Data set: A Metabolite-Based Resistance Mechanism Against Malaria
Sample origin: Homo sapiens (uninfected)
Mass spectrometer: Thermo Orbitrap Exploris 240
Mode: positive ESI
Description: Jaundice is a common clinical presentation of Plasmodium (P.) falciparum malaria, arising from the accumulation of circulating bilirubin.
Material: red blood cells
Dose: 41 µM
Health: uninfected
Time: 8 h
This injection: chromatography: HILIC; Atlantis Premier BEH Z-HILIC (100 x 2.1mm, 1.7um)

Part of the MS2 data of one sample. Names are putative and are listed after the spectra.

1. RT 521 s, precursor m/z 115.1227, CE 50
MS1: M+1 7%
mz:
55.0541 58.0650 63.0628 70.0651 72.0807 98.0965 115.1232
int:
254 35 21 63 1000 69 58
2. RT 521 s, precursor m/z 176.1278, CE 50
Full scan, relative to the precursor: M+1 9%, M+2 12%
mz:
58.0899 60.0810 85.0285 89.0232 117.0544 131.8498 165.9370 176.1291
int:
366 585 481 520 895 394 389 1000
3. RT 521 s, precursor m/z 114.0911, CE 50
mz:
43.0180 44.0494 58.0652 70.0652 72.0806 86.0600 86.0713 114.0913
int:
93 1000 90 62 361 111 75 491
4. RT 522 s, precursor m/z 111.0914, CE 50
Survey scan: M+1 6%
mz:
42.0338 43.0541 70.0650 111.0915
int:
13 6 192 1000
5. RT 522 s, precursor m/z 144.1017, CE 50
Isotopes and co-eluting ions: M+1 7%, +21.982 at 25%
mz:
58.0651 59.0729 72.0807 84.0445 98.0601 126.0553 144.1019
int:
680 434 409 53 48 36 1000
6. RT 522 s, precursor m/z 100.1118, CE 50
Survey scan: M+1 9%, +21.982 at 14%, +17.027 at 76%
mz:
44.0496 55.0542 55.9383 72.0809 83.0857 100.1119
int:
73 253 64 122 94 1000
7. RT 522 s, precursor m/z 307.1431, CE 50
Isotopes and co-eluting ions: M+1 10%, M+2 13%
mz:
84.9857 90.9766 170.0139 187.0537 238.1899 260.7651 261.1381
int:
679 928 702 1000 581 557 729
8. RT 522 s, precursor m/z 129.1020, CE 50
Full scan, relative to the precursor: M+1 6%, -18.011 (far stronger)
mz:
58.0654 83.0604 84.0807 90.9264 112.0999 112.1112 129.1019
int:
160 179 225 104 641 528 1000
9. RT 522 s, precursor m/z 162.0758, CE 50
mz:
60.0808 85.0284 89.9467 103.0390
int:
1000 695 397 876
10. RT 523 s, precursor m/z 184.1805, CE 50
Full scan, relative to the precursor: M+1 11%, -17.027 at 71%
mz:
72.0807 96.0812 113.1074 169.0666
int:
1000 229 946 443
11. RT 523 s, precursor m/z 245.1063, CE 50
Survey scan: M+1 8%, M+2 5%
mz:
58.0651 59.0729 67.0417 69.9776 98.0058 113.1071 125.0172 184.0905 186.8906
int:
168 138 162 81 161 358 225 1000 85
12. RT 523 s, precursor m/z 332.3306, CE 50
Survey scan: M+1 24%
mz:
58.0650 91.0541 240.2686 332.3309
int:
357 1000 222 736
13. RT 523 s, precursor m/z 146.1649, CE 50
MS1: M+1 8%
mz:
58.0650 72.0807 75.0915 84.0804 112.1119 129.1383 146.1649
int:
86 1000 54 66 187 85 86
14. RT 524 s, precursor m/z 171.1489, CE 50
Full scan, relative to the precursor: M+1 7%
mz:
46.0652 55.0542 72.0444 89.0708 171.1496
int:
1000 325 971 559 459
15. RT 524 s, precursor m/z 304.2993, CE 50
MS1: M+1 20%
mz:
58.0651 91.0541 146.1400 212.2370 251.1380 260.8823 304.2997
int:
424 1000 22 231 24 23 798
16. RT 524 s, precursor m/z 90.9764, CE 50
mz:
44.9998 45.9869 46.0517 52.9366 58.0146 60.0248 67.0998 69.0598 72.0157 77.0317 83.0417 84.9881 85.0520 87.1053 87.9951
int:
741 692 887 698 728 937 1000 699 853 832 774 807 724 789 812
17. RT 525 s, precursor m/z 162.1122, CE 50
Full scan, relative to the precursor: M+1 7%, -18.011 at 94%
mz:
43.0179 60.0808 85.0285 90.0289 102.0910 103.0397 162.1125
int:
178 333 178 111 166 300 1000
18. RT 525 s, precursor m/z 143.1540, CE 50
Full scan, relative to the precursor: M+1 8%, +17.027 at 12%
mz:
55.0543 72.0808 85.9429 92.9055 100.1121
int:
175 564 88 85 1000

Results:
1 (115.1227): C6H15N2+; most likely C6H14N2 as [M+H]+. No structure assigned. Confidence 0.74.
Ranked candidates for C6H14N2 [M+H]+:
- 2,4,5-trimethylimidazolidine, CC1NC(C)C(C)N1: 5%
- 2-methyl-1,3-diazepane, CC1NCCCCN1: 4%
- N'-ethenylbutane-1,4-diamine, C=CNCCCCN: 4%
- 2-(aziridin-1-yl)-2-methylpropan-1-amine, CC(C)(CN)N1CC1: 3%
- none of these: 84%
Assigned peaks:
- m/z 55.0541 C4H7+ (C2H8N2 lost)
- m/z 70.0651 C4H8N+ (C2H7N lost)
- m/z 72.0807 C4H10N+ (C2H5N lost)
- m/z 98.0965 C6H12N+ (NH3 lost)
- m/z 115.1232 C6H15N2+ (precursor)
2 (176.1278): Ion formula C8H18NO3+; adduct and structure open.
Ranked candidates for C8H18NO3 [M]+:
- COC(=O)C(O)CC[N+](C)(C)C (in silico): 6%
- (3-carboxy-3-methoxypropyl)-trimethylazanium, COC(CC[N+](C)(C)C)C(=O)O: 4%
- none of these: 90%
Assigned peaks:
- m/z 60.0810 C3H10N+ (C5H8O3 lost)
- m/z 85.0285 C4H5O2+ (C4H13NO lost)
- m/z 89.0232 C3H5O3+ (C5H13N lost)
- m/z 117.0544 C5H9O3+ (C3H9N lost)
- m/z 176.1291 C8H18NO3+ (precursor)
3 (114.0911): Ion formula C6H12NO+; adduct and structure open.
Assigned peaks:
- m/z 43.0180 C2H3O+ (C4H9N lost)
- m/z 44.0494 C2H6N+ (C4H6O lost)
- m/z 58.0652 C3H8N+ (C3H4O lost)
- m/z 70.0652 C4H8N+ (C2H4O lost)
- m/z 72.0806 C4H10N+ (C2H2O lost)
- m/z 86.0600 C4H8NO+ (C2H4 lost)
- m/z 114.0913 C6H12NO+ (precursor)
4 (111.0914): Ion formula C6H11N2+; adduct and structure open.
Assigned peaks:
- m/z 42.0338 C2H4N+ (C4H7N lost)
- m/z 70.0650 C4H8N+ (C2H3N lost)
- m/z 111.0915 C6H11N2+ (precursor)
5 (144.1017): Ion formula C7H14NO2+; adduct and structure open.
Assigned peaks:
- m/z 58.0651 C3H8N+ (C4H6O2 lost)
- m/z 72.0807 C4H10N+ (C3H4O2 lost)
- m/z 84.0445 C4H6NO+ (C3H8O lost)
- m/z 98.0601 C5H8NO+ (C2H6O lost)
- m/z 144.1019 C7H14NO2+ (precursor)
6 (100.1118): Ion formula C6H14N+; adduct and structure open.
Assigned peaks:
- m/z 44.0496 C2H6N+ (C4H8 lost)
- m/z 55.0542 C4H7+ (C2H7N lost)
- m/z 72.0809 C4H10N+ (C2H4 lost)
- m/z 83.0857 C6H11+ (NH3 lost)
- m/z 100.1119 C6H14N+ (precursor)
7 (307.1431): Not annotated.
8 (129.1020): Ion formula C6H13N2O+; adduct and structure open. Confidence 1.00.
Ranked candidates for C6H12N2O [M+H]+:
- 1-oxido-4-aza-1-azoniabicyclo[2.2.2]octane, [O-][N+]12CCN(CC1)CC2: 22%
- 6-hydroxy-1,6-diazabicyclo[3.2.1]octane, ON1CN2CCCC1C2: 4%
- none of these: 74%
Assigned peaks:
- m/z 58.0654 C3H8N+ (C3H5NO lost)
- m/z 83.0604 C4H7N2+ (C2H6O lost)
- m/z 84.0807 C5H10N+ (CH3NO lost)
- m/z 129.1019 C6H13N2O+ (precursor)
9 (162.0758): Ion formula C6H12NO4+; adduct and structure open. Confidence 0.99.
Assigned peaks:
- m/z 60.0808 C3H10N+ (C3H2O4 lost)
- m/z 85.0284 C4H5O2+ (C2H7NO2 lost)
- m/z 103.0390 C4H7O3+ (C2H5NO lost)
10 (184.1805): Ion formula C10H22N3+; adduct and structure open. Confidence 1.00.
Assigned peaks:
- m/z 72.0807 C4H10N+ (C6H12N2 lost)
- m/z 96.0812 C6H10N+ (C4H12N2 lost)
- m/z 113.1074 C6H13N2+ (C4H9N lost)
11 (245.1063): Ion formula C9H17N4O2S+; adduct and structure open.
Assigned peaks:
- m/z 58.0651 C3H8N+ (C6H9N3O2S lost)
- m/z 98.0058 C4H4NS+ (C5H13N3O2 lost)
- m/z 113.1071 C6H13N2+ (C3H4N2O2S lost)
- m/z 125.0172 C5H5N2S+ (C4H12N2O2 lost)
- m/z 184.0905 C8H14N3S+ (CH3NO2 lost)
12 (332.3306): Ion formula C23H42N+; adduct and structure open.
Assigned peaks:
- m/z 58.0650 C3H8N+
- m/z 91.0541 C7H7+
- m/z 240.2686 C16H34N+ (C7H8 lost)
- m/z 332.3309 C23H42N+ (precursor)
13 (146.1649): Level 2: spermidine | C7H19N3 | [M+H]+ | NCCCCNCCCN.
Assigned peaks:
- m/z 58.0650 C3H8N+ (C4H12N2 lost)
- m/z 72.0807 C4H10N+ from *CCCCN
- m/z 75.0915 C3H11N2+ (C4H9N lost)
- m/z 129.1383 C7H17N2+ (NH3 lost)
- m/z 146.1649 C7H20N3+ (precursor)
14 (171.1489): C9H19N2O+; most likely C9H18N2O as [M+H]+. No structure assigned.
Ranked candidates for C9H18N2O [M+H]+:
- 3-Cyclohexyl-1,1-dimethylurea, CN(C)C(=O)NC1CCCCC1: 31%
- none of these: 69%
Assigned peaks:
- m/z 46.0652 C2H8N+ (C7H11NO lost)
- m/z 55.0542 C4H7+ (C5H12N2O lost)
- m/z 72.0444 C3H6NO+ (C6H13N lost)
- m/z 89.0708 C3H9N2O+ (C6H10 lost)
- m/z 171.1496 C9H19N2O+ (precursor)
15 (304.2993): Ion formula C21H38N+; adduct and structure open.
Assigned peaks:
- m/z 58.0651 C3H8N+
- m/z 91.0541 C7H7+
- m/z 212.2370 C14H30N+ (C7H8 lost)
- m/z 304.2997 C21H38N+ (precursor)
16 (90.9764): Not annotated.
17 (162.1122): Ion formula C7H16NO3+; adduct and structure open. Class: Organonitrogen compounds. Confidence 1.00.
Assigned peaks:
- m/z 43.0179 C2H3O+ (C5H13NO2 lost)
- m/z 60.0808 C3H10N+ (C4H6O3 lost)
- m/z 85.0285 C4H5O2+ (C3H11NO lost)
- m/z 102.0910 C5H12NO+ (C2H4O2 lost)
- m/z 103.0397 C4H7O3+ (C3H9N lost)
- m/z 162.1125 C7H16NO3+ (precursor)
18 (143.1540): Ion formula C8H19N2+; adduct and structure open.
Assigned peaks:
- m/z 55.0543 C4H7+ (C4H12N2 lost)
- m/z 72.0808 C4H10N+ (C4H9N lost)
- m/z 100.1121 C6H14N+ (C2H5N lost)
